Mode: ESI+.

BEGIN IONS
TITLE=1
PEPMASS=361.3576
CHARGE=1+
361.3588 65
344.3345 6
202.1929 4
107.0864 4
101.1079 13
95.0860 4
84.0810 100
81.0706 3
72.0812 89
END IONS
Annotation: Fragments: 101.1079 C5H13N2+, 95.0860 C7H11+, 84.0810 C5H10N+, 72.0812 C4H10N+. Likely formula C24H44N2 ([M+H]+, ion C24H45N2+). tR 434 s.
Structure candidates for C24H44N2 [M+H]+, most likely first: CC(C)=CCCC(C)=CCCC(C)=CCCC(C)=CCNCCCCN (in silico) (0.15) | CC(C)=CCCC(C)=CCN(CC=C(C)CCC=C(C)C)CCCCN (in silico) (0.04) | other (0.81)

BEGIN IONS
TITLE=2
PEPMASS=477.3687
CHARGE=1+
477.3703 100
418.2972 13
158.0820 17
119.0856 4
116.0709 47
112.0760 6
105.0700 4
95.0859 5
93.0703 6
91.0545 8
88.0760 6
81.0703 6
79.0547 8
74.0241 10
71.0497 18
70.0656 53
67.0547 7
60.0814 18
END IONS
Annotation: Fragment formulas: 116.0709 C5H10NO2+, 70.0656 C4H8N+. Ion formula C28H49N2O4+; adduct and structure open. Likely class: Carboxylic acids and derivatives. tR 523 s.

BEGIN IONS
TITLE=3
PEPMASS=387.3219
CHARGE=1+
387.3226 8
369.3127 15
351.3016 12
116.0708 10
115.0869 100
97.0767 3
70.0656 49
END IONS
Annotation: Peaks explained: 369.3127 C21H41N2O3+, 351.3016 C21H39N2O2+, 115.0869 C5H11N2O+, 70.0656 C4H8N+. Level 3: C21H42N2O4 | [M+H]+ | 3-hydroxyhexadecanoyl ornithine or isomer | N(C(=O)CC(O)CCCCCCCCCCCCC)C(CCCN)C(=O)O The spectrum does not place double bonds or branches. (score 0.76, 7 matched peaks). tR 532 s.

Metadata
Species: Cyanobacteria
Acquired on: Q Exactive
Extract: crude extract
Dataset: Cyanobacteria 2286 metabolomics on Q Exactive
Accession: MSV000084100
